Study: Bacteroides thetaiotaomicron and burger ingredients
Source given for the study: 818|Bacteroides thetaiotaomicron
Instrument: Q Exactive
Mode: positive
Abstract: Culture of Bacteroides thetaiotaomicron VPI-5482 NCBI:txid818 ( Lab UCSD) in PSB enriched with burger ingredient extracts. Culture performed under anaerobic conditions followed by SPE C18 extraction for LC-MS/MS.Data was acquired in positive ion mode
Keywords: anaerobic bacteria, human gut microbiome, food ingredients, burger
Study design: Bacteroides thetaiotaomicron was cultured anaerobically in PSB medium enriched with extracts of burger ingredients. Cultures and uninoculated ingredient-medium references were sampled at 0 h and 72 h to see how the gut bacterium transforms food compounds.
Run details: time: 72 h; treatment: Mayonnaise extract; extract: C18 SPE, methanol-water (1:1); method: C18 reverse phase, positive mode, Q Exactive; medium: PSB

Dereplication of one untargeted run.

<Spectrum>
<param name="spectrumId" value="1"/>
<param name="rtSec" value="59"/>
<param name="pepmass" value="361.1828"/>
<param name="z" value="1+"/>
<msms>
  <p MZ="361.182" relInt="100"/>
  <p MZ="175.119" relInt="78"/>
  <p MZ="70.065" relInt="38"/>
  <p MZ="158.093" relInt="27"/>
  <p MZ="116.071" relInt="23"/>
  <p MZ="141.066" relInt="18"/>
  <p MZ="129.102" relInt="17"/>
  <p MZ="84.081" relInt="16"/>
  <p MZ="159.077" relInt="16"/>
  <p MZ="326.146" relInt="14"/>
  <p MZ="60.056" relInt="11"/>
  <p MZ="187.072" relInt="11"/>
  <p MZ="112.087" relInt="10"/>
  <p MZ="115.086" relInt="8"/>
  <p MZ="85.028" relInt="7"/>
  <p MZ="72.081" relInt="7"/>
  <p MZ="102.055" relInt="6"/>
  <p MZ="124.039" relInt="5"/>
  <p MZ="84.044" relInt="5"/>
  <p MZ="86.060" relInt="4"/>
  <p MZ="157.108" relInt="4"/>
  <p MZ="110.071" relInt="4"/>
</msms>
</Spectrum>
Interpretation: Likely formula C13H24N6O6 ([M+H]+, ion C13H25N6O6+). Likely class: Polypeptides.
Assigned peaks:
- 70.065: C4H8N+
- 72.081: C4H10N+
- 84.044: C4H6NO+
- 84.081: C5H10N+
- 85.028: C4H5O2+
- 86.060: C4H8NO+
- 102.055: C4H8NO2+
- 110.071: C5H8N3+
- 112.087: C5H10N3+
- 115.086: C5H11N2O+
- 116.071: C5H10NO2+
- 124.039: C6H6NO2+
- 129.102: C6H13N2O+
- 141.066: C6H9N2O2+
- 157.108: C6H13N4O+
- 158.093: C6H12N3O2+
- 159.077: C6H11N2O3+
- 175.119: C6H15N4O2+
- 187.072: C7H11N2O4+
- 326.146: C13H20N5O5+ (H2O + NH3 lost)
- 361.182: precursor
Ranked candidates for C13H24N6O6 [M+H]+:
- GER, NCC(=O)NC(CCC(=O)O)C(=O)NC(CCCN=C(N)N)C(=O)O: 48%
- other: 52%

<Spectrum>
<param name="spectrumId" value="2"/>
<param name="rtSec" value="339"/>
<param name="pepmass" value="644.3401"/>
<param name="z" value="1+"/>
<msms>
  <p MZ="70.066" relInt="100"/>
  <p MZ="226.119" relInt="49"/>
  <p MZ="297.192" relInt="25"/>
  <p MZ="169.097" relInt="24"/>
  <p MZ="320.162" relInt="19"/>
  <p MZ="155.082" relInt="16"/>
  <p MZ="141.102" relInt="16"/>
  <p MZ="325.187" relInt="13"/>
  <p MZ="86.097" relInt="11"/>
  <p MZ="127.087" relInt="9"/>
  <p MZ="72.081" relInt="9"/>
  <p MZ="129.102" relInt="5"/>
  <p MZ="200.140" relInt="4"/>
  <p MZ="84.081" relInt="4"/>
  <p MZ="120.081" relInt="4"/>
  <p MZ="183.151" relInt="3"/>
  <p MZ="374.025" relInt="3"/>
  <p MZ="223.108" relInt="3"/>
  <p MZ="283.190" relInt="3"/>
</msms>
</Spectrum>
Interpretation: Ion formula C31H46N7O8+; adduct and structure open. Likely class: Polypeptides.
Assigned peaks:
- 70.066: C4H8N+
- 72.081: C4H10N+
- 86.097: C5H12N+
- 127.087: C6H11N2O+
- 129.102: C6H13N2O+
- 141.102: C7H13N2O+
- 155.082: C7H11N2O2+
- 169.097: C8H13N2O2+
- 226.119: C10H16N3O3+
- 325.187: C15H25N4O4+

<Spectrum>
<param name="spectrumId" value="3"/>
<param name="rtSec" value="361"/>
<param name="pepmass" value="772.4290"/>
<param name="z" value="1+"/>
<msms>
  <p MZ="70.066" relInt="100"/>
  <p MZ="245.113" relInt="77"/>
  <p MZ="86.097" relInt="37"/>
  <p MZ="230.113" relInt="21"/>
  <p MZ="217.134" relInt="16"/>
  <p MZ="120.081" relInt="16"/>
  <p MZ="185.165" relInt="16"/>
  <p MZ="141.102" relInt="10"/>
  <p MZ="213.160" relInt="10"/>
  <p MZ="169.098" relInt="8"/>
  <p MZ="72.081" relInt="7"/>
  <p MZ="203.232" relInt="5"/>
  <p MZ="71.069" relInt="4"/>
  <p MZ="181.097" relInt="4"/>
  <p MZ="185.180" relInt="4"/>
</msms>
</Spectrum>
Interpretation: Ion formula C38H58N7O10+; adduct and structure open. Likely class: Polypeptides.
Assigned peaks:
- 70.066: C4H8N+
- 72.081: C4H10N+
- 86.097: C5H12N+
- 120.081: C8H10N+
- 141.102: C7H13N2O+
- 169.098: C8H13N2O2+
- 185.165: C10H21N2O+
- 213.160: C11H21N2O2+
- 217.134: C13H17N2O+
- 230.113: C9H16N3O4+
- 245.113: C10H17N2O5+

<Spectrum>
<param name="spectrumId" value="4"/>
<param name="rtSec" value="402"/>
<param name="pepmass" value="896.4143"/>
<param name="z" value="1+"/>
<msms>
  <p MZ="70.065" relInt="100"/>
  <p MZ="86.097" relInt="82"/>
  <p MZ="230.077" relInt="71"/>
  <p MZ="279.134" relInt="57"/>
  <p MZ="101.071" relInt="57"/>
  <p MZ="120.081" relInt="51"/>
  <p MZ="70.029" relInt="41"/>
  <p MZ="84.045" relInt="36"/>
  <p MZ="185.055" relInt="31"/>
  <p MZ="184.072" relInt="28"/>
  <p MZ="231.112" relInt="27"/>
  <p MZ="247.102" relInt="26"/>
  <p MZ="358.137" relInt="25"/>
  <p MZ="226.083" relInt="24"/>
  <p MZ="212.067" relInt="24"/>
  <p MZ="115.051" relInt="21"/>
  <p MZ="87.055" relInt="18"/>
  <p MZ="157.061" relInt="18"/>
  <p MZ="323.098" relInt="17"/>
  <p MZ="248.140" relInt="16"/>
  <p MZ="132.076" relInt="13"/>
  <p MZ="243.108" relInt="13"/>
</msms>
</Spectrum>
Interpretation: Likely formula C42H57N9O13 ([M+H]+, ion C42H58N9O13+). Likely class: Polypeptides.
Assigned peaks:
- 70.029: C3H4NO+
- 70.065: C4H8N+
- 84.045: C4H6NO+
- 86.097: C5H12N+
- 87.055: C3H7N2O+
- 101.071: C4H9N2O+
- 115.051: C4H7N2O2+
- 120.081: C8H10N+
- 132.076: C4H10N3O2+
- 157.061: C6H9N2O3+
- 184.072: C7H10N3O3+
- 185.055: C7H9N2O4+
- 212.067: C8H10N3O4+
- 230.077: C8H12N3O5+
- 231.112: C13H15N2O2+
- 248.140: C13H18N3O2+
- 279.134: C14H19N2O4+

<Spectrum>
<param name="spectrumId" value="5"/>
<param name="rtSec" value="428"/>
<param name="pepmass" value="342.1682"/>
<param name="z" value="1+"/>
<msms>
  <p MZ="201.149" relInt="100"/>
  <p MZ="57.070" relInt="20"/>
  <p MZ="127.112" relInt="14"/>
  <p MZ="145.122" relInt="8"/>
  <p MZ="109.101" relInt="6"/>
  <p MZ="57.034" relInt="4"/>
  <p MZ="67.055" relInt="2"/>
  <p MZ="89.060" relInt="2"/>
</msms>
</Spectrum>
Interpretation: Ion formula C13H29NO7P+; adduct and structure open. Likely class: Glycerophospholipids.
Assigned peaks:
- 57.070: C4H9+
- 109.101: C8H13+
- 127.112: C8H15O+
- 145.122: C8H17O2+
- 201.149: C11H21O3+

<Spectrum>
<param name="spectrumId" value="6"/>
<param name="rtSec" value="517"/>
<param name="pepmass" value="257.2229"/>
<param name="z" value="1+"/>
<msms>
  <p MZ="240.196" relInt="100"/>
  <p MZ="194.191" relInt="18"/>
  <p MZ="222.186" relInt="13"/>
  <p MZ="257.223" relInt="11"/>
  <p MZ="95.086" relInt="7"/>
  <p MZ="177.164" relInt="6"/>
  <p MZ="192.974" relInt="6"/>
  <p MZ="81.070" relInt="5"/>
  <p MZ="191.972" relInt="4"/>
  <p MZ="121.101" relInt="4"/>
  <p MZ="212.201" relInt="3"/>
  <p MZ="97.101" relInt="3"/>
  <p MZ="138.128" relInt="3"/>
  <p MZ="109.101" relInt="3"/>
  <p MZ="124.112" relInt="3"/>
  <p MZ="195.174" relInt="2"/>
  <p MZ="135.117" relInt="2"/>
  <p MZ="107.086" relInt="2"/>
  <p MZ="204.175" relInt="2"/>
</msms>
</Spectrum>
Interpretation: Likely formula C14H28N2O2 ([M+H]+, ion C14H29N2O2+). Likely class: Fatty Acyls.
Assigned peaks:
- 81.070: C6H9+
- 95.086: C7H11+
- 121.101: C9H13+
- 177.164: C13H21+ (CH8N2O2 lost)
- 194.191: C13H24N+ (CH5NO2 lost)
- 222.186: C14H24NO+ (H2O + NH3 lost)
- 240.196: C14H26NO2+ (NH3 lost)
- 257.223: precursor
Ranked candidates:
- tetradecanediamide, NC(=O)CCCCCCCCCCCCC(N)=O as [M+H]+: 44%
- 13-cyanotridecanoic acid, N#CCCCCCCCCCCCCC(=O)O as [M+NH4]+: 7%
- other: 49%

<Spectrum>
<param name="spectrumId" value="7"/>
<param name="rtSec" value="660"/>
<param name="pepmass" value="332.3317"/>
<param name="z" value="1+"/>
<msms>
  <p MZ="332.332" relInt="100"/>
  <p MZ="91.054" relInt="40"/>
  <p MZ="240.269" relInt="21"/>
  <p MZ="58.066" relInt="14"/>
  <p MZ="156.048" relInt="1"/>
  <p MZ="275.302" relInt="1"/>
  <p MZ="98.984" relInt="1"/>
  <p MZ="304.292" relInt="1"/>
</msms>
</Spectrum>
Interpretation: Ion formula C23H42N+; adduct and structure open. Likely class: Benzene and substituted derivatives.
Assigned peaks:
- 58.066: C3H8N+
- 91.054: C7H7+
- 240.269: C16H34N+ (C7H8 lost)
- 332.332: precursor

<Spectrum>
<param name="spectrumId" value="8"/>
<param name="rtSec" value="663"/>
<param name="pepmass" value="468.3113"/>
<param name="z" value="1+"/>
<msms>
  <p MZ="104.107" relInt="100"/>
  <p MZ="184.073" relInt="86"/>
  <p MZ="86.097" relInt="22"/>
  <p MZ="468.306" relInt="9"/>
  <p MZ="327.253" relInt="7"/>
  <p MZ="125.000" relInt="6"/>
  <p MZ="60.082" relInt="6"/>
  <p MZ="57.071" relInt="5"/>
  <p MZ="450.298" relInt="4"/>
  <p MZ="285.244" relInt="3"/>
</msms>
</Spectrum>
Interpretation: Ion formula C22H47NO7P+; adduct and structure open. Likely class: Glycerophospholipids.
Assigned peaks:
- 57.071: C4H9+
- 60.082: C3H10N+
- 86.097: C5H12N+
- 104.107: C5H14NO+
- 125.000: C2H6O4P+
- 184.073: C5H15NO4P+
- 327.253: C19H35O4+
- 450.298: C22H45NO6P+ (H2O lost)
- 468.306: precursor
